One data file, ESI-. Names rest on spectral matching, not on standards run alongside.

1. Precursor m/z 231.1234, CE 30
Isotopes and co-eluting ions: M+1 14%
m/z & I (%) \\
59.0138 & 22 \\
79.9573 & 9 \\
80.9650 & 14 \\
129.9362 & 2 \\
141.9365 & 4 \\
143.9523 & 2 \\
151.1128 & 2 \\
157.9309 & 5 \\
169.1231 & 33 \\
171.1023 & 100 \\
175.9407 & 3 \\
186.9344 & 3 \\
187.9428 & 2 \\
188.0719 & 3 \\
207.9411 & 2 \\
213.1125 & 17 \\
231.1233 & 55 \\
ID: The ion is C11H19O5-. Likely class: Hydroxy acids and derivatives. Confidence 1.00. Retention time: 3.9 min.
Assigned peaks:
  59.0138 C2H3O2-
  169.1231 C10H17O2- (loss of CH2O3)
  171.1023 C9H15O3- (loss of C2H4O2)
  213.1125 C11H17O4- (loss of H2O)
  231.1233 C11H19O5- (precursor)

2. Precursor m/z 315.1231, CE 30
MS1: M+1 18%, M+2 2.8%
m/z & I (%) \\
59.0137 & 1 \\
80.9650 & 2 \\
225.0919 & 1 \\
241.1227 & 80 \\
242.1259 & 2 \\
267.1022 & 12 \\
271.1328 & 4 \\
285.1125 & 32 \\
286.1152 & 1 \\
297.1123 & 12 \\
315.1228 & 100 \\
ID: The ion is C18H19O5-. Confidence 1.00. Retention time: 3.9 min.
Assigned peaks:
  241.1227 C16H17O2- (loss of C2H2O3)
  267.1022 C17H15O3- (loss of CH4O2)
  271.1328 C17H19O3- (loss of CO2)
  285.1125 C17H17O4- (loss of CH2O)
  297.1123 C18H17O4- (loss of H2O)
  315.1228 C18H19O5- (precursor)

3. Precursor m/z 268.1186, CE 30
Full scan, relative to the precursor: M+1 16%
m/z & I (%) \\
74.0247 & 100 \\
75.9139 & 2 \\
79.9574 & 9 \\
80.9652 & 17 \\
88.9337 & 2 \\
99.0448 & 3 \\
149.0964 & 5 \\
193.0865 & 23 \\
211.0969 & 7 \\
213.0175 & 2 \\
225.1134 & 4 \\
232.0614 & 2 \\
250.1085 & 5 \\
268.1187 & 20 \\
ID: The ion is C13H18NO5-. Confidence 1.00. Retention time: 3.9 min.
Assigned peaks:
  74.0247 C2H4NO2-
  149.0964 C10H13O-
  193.0865 C11H13O3- (loss of C2H5NO2)
  211.0969 C11H15O4- (loss of C2H3NO)
  250.1085 C13H16NO4- (loss of H2O)
  268.1187 C13H18NO5- (precursor)

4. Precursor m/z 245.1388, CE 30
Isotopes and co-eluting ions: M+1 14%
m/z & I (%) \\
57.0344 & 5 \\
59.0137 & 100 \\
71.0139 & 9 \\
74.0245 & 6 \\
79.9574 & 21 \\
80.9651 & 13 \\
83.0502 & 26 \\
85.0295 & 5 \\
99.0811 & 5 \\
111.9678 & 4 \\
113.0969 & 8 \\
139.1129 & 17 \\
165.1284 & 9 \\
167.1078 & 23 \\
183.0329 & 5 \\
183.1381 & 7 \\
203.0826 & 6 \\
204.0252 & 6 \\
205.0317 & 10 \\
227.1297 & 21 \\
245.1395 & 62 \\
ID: The ion is C12H21O5-. Confidence 0.97. Retention time: 3.9 min.
Assigned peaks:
  57.0344 C3H5O-
  59.0137 C2H3O2-
  71.0139 C3H3O2-
  83.0502 C5H7O-
  85.0295 C4H5O2-
  99.0811 C6H11O-
  113.0969 C7H13O-
  139.1129 C9H15O-
  165.1284 C11H17O- (loss of CH4O4)
  167.1078 C10H15O2- (loss of C2H6O3)
  183.1381 C11H19O2- (loss of CH2O3)
  245.1395 C12H21O5- (precursor)

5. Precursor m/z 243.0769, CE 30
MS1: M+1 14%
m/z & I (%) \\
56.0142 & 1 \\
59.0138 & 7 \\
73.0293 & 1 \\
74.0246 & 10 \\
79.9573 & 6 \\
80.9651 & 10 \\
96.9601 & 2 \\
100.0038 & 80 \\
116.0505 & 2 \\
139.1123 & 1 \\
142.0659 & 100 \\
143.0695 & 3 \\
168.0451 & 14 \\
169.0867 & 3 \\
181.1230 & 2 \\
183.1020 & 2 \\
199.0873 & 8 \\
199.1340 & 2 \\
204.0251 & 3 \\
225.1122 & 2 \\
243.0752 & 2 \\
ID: The ion is C13H11N2O3-. Confidence 1.00. Retention time: 3.9 min.
Assigned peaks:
  59.0138 C2H3O2-
  74.0246 C2H4NO2-
  100.0038 C3H2NO3-
  142.0659 C10H8N-
  168.0451 C11H6NO- (loss of C2H5NO2)
  199.0873 C12H11N2O- (loss of CO2)
  243.0752 C13H11N2O3- (precursor)

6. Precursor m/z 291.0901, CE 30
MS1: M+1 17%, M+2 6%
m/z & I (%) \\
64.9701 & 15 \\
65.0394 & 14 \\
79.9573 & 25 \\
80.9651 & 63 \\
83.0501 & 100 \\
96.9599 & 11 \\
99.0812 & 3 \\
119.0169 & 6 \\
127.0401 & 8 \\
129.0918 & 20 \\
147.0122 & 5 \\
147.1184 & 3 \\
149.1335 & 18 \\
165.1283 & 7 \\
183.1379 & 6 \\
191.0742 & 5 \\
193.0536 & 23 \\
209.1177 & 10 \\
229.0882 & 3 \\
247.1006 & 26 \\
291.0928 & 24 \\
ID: C12H19O6S-; most likely C12H20O6S as [M-H]-. No structure assigned. Confidence 0.98. Retention time: 3.9 min.
Assigned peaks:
  64.9701 HO2S-
  65.0394 C5H5-
  80.9651 HO3S-
  83.0501 C5H7O-
  96.9599 HO4S-
  119.0169 C4H7O2S-
  127.0401 C6H7O3-
  129.0918 C7H13O2-
  147.0122 C5H7O3S-
  149.1335 C11H17-
  165.1283 C11H17O-
  183.1379 C11H19O2-
  191.0742 C8H15O3S-
  193.0536 C7H13O4S- (loss of C5H6O2)
  209.1177 C12H17O3- (loss of H2O3S)
  247.1006 C11H19O4S- (loss of CO2)
  291.0928 C12H19O6S- (precursor)

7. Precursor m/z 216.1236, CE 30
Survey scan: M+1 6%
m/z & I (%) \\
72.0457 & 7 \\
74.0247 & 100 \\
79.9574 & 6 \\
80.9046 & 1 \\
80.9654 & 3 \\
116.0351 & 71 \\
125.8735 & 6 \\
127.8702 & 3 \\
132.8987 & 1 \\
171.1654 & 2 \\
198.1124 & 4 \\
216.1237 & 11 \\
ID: C10H18NO4-; most likely C10H19NO4 as [M-H]-. No structure assigned. Likely class: Carboxylic acids and derivatives. Confidence 0.99. Retention time: 3.9 min.
Chance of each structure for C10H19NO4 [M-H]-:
  2-(3-hydroxyoctanoylamino)acetic acid, CCCCCC(O)CC(=O)NCC(=O)O (in silico) (0.15)
  not listed (0.85)
Assigned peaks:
  72.0457 C3H6NO-
  74.0247 C2H4NO2-
  116.0351 C4H6NO3-
  216.1237 C10H18NO4- (precursor)

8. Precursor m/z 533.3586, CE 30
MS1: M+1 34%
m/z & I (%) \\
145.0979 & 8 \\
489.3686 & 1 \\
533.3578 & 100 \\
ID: C30H49N2O6-; most likely C30H50N2O6 as [M-H]-. No structure assigned. Likely class: Steroids and steroid derivatives. Confidence 0.98. Retention time: 3.9 min.
Chance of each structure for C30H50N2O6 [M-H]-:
  CC(CCC(=O)NC(CCCCN)C(=O)O)C1CCC2C3C(O)CC4CC(O)CCC4(C)C3CC(=O)C12C (in silico) (0.09)
  CC(CCC(=O)NC(CCCCN)C(=O)O)C1CCC2C3C(=O)C(O)C4CC(O)CCC4(C)C3CCC12C (in silico) (0.06)
  not listed (0.85)
Assigned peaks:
  145.0979 C6H13N2O2-
  489.3686 C29H49N2O4- (loss of CO2)
  533.3578 C30H49N2O6- (precursor)

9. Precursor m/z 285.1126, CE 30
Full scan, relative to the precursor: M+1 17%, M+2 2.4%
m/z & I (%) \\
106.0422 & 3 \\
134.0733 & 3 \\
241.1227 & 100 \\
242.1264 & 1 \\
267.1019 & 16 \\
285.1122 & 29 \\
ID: The ion is C17H17O4-. Confidence 1.00. Retention time: 3.9 min.
Assigned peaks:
  241.1227 C16H17O2- (loss of CO2)
  267.1019 C17H15O3- (loss of H2O)
  285.1122 C17H17O4- (precursor)

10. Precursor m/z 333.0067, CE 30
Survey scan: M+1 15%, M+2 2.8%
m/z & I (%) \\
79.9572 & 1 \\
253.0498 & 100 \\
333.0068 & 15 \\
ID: C15H9O7S-; most likely C15H10O7S as [M-H]-. No structure assigned. Confidence 0.95. Retention time: 3.9 min.
Assigned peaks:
  253.0498 C15H9O4- (loss of SO3)
  333.0068 C15H9O7S- (precursor)

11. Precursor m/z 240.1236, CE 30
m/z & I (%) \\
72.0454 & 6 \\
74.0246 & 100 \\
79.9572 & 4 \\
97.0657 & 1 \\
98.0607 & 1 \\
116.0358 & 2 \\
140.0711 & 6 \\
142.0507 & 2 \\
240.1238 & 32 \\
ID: C12H18NO4-; most likely C12H19NO4 as [M-H]-. No structure assigned. Likely class: Carboxylic acids and derivatives. Confidence 0.98. Retention time: 3.9 min.
Assigned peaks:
  72.0454 C3H6NO-
  74.0246 C2H4NO2-
  140.0711 C7H10NO2-
  240.1238 C12H18NO4- (precursor)

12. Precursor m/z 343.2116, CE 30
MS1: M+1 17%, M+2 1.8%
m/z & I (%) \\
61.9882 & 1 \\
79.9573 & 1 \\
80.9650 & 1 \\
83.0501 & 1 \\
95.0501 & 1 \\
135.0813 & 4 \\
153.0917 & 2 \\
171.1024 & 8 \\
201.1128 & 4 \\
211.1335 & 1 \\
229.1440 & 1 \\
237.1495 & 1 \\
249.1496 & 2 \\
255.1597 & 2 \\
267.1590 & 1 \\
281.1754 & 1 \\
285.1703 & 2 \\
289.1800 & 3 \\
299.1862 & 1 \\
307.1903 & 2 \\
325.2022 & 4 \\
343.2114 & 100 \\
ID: The ion is C18H31O6-. Likely class: Fatty Acyls. Confidence 1.00. Retention time: 3.9 min.
Assigned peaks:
  83.0501 C5H7O-
  95.0501 C6H7O-
  135.0813 C9H11O-
  153.0917 C9H13O2-
  171.1024 C9H15O3-
  201.1128 C10H17O4-
  211.1335 C12H19O3-
  229.1440 C12H21O4-
  237.1495 C14H21O3-
  249.1496 C15H21O3- (loss of C3H10O3)
  255.1597 C14H23O4- (loss of C4H8O2)
  267.1590 C15H23O4- (loss of C3H8O2)
  281.1754 C16H25O4- (loss of C2H6O2)
  285.1703 C15H25O5- (loss of C3H6O)
  289.1800 C18H25O3- (loss of 3 H2O)
  299.1862 C16H27O5- (loss of C2H4O)
  307.1903 C18H27O4- (loss of 2 H2O)
  325.2022 C18H29O5- (loss of H2O)
  343.2114 C18H31O6- (precursor)

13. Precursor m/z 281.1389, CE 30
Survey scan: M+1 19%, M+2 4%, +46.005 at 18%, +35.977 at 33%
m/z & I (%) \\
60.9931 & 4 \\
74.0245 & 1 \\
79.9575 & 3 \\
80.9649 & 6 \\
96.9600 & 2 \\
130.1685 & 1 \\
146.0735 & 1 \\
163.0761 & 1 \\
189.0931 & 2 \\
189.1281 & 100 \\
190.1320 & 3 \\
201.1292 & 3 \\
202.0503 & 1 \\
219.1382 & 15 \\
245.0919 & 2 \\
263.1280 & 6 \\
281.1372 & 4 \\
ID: C15H21O5-; most likely C15H22O5 as [M-H]-. No structure assigned. Confidence 0.94. Retention time: 4.0 min.
Assigned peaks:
  189.1281 C13H17O- (loss of C2H4O4)
  219.1382 C14H19O2- (loss of CH2O3)
  263.1280 C15H19O4- (loss of H2O)
  281.1372 C15H21O5- (precursor)

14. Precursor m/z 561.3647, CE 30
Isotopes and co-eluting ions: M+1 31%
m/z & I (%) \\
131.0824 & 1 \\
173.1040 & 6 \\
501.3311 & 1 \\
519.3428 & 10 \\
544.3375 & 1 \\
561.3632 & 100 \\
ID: C30H49N4O6-; most likely C30H50N4O6 as [M-H]-. No structure assigned. Likely class: Steroids and steroid derivatives. Confidence 0.97. Retention time: 4.0 min.
Chance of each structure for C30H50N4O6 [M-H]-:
  CC(CCC(=O)NC(CCCNC(=N)N)C(=O)O)C1CCC2C3C(O)CC4CC(=O)CCC4(C)C3CC(O)C12C (in silico) (0.10)
  CC(CCC(=O)NC(CCCNC(=N)N)C(=O)O)C1CCC2C3C(=O)C(O)C4CC(O)CCC4(C)C3CCC12C (in silico) (0.04)
  not listed (0.86)
Assigned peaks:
  131.0824 C5H11N2O2-
  173.1040 C6H13N4O2-
  501.3311 C29H45N2O5- (loss of CH4N2O)
  519.3428 C29H47N2O6- (loss of CH2N2)
  544.3375 C30H46N3O6- (loss of NH3)
  561.3632 C30H49N4O6- (precursor)

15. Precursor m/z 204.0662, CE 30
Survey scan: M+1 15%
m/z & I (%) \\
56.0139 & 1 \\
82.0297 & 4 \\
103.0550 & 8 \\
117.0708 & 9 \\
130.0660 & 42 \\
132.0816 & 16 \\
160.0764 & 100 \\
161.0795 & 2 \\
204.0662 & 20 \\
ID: The ion is C11H10NO3-. Confidence 1.00. Retention time: 4.0 min.
Assigned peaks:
  103.0550 C8H7-
  117.0708 C9H9- (loss of C2HNO3)
  130.0660 C9H8N- (loss of C2H2O3)
  132.0816 C9H10N- (loss of C2O3)
  160.0764 C10H10NO- (loss of CO2)
  204.0662 C11H10NO3- (precursor)

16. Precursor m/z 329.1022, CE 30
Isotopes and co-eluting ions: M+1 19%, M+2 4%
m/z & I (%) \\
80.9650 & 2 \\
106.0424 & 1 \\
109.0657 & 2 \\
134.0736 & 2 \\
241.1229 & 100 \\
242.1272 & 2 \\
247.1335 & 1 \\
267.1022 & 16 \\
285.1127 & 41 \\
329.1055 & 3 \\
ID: C18H17O6-; most likely C18H18O6 as [M-H]-. No structure assigned. Confidence 0.93. Retention time: 4.0 min.
Chance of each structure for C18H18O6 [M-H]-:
  O=C(O)c1c(O)cccc1CCCCc1cccc(O)c1C(=O)O (in silico) (0.11)
  O=C(O)c1ccc(O)cc1CCCCc1cc(O)ccc1C(=O)O (0.07)
  O=C(O)C(Cc1cccc(O)c1)C(Cc1cccc(O)c1)C(=O)O (in silico) (0.03)
  not listed (0.79)
Assigned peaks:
  241.1229 C16H17O2- (loss of C2O4)
  267.1022 C17H15O3- (loss of CH2O3)
  285.1127 C17H17O4- (loss of CO2)
  329.1055 C18H17O6- (precursor)

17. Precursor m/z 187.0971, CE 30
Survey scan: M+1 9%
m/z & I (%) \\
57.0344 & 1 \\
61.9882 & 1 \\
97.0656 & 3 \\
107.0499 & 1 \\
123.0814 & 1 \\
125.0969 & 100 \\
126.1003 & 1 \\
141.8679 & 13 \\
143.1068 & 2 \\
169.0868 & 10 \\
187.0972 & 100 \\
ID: C9H15O4-; most likely C9H16O4 as [M-H]-. No structure assigned. Confidence 0.89. Retention time: 4.0 min.
Chance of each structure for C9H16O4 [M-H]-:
  Azelaic acid, O=C(O)CCCCCCCC(=O)O (0.30)
  not listed (0.70)
Assigned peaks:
  125.0969 C8H13O- (loss of CH2O3)
  169.0868 C9H13O3- (loss of H2O)
  187.0972 C9H15O4- (precursor)

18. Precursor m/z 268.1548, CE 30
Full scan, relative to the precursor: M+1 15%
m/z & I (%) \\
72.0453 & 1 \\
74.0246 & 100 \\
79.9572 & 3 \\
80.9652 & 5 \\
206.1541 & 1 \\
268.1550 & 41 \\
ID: Ion formula probably C14H22NO4-. Likely class: Carboxylic acids and derivatives. Confidence 0.81. Retention time: 4.0 min.
Assigned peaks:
  74.0246 C2H4NO2-
  268.1550 C14H22NO4- (precursor)

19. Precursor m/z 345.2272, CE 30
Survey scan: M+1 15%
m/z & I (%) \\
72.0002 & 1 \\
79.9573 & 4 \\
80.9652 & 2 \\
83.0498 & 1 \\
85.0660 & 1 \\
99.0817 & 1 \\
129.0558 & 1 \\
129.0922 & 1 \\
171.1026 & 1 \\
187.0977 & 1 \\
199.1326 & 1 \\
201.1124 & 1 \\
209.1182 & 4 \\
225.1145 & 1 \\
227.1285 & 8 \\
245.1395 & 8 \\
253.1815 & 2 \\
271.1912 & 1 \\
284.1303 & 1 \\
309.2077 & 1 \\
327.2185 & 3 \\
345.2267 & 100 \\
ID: The ion is C18H33O6-. Likely class: Fatty Acyls. Confidence 1.00. Retention time: 4.0 min.
Assigned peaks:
  83.0498 C5H7O-
  85.0660 C5H9O-
  99.0817 C6H11O-
  129.0558 C6H9O3-
  129.0922 C7H13O2-
  171.1026 C9H15O3-
  187.0977 C9H15O4-
  201.1124 C10H17O4-
  227.1285 C12H19O4-
  245.1395 C12H21O5-
  271.1912 C15H27O4- (loss of C3H6O2)
  345.2267 C18H33O6- (precursor)

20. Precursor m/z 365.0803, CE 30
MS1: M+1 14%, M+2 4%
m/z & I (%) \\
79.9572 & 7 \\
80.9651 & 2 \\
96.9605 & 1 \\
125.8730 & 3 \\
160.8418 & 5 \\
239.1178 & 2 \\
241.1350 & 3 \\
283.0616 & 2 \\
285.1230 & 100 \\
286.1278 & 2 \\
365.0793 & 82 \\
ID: C16H17N2O6S-; most likely C16H18N2O6S as [M-H]-. No structure assigned. Confidence 0.95. Retention time: 4.0 min.
Assigned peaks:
  285.1230 C16H17N2O3- (loss of SO3)
  365.0793 C16H17N2O6S- (precursor)

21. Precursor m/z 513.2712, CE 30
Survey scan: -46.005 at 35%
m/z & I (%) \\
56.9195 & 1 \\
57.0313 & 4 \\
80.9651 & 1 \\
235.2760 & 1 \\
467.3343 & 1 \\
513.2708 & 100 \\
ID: Not annotated. Retention time: 4.0 min.

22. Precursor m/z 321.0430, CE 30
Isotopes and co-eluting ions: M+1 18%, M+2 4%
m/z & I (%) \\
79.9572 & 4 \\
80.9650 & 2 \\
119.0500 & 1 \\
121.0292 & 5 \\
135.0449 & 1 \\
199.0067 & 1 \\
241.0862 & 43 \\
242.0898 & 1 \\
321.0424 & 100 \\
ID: The ion is C15H13O6S-. Confidence 1.00. Retention time: 4.0 min.
Assigned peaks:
  80.9650 HO3S-
  121.0292 C7H5O2-
  241.0862 C15H13O3- (loss of SO3)
  321.0424 C15H13O6S- (precursor)

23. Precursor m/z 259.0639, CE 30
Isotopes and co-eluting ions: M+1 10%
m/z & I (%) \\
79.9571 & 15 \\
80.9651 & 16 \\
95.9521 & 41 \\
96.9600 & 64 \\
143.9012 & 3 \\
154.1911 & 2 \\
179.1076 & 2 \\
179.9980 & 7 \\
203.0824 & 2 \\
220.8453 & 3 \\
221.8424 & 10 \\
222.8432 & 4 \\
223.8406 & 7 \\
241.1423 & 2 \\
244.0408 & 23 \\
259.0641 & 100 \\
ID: C11H15O5S-; most likely C11H16O5S as [M-H]-. No structure assigned. Confidence 1.00. Retention time: 4.0 min.
Assigned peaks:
  80.9651 HO3S-
  96.9600 HO4S-
  244.0408 C10H12O5S-•
  259.0641 C11H15O5S- (precursor)

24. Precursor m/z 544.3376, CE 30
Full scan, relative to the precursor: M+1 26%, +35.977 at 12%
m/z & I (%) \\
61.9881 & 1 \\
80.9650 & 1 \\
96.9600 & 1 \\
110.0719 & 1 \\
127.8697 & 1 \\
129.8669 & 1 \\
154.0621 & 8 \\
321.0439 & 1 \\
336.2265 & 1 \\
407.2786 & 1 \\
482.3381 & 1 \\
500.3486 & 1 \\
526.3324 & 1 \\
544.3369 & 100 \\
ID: C30H47N3O6, [M-H]-: His-CA or an isomer (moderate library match). C1C2C(C(O)CC3CC(O)CCC32C)C2CCC(C(C)CCC(=O)NC(Cc3c[nH]cn3)C(=O)O)C2(C)C1O Ambiguous: His-bMCA (CC(CCC(=O)NC(Cc1c[nH]cn1)C(=O)O)C1CCC2C3C(O)C(O)C4CC(O)CCC4(C)C3CCC12C) fits too. Retention time: 4.1 min.
Assigned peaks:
  110.0719 C5H8N3-
  154.0621 C6H8N3O2-
  407.2786 C24H39O5-
  482.3381 C29H44N3O3- (loss of CH2O3)
  500.3486 C29H46N3O4- (loss of CO2)
  544.3369 C30H46N3O6- (precursor)

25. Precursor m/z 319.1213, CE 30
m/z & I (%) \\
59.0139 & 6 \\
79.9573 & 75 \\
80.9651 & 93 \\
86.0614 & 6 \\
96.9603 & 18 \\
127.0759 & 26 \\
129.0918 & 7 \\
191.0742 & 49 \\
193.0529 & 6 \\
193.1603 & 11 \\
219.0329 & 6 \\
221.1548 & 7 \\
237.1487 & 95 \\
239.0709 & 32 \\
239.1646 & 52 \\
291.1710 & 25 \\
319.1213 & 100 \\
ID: Formula only (level 4): C14H24O6S, [M-H]-. Retention time: 4.1 min.
Assigned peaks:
  59.0139 C2H3O2-
  80.9651 HO3S-
  96.9603 HO4S-
  127.0759 C7H11O2-
  129.0918 C7H13O2-
  191.0742 C8H15O3S-
  193.0529 C7H13O4S-
  193.1603 C13H21O-
  219.0329 C8H11O5S-
  221.1548 C14H21O2- (loss of H2O4S)
  237.1487 C14H21O3- (loss of H2O3S)
  239.1646 C14H23O3- (loss of SO3)
  319.1213 C14H23O6S- (precursor)

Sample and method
Species: Mus musculus
Acquired on: Thermo Orbitrap Exploris 120
Sample metadata: dose: 12 mg/kg; time: 8 weeks; treatment: sodium fluoride (gavage); material: ileal contents; extract: 80% methanol-water; strain: C57BL/6J
Project: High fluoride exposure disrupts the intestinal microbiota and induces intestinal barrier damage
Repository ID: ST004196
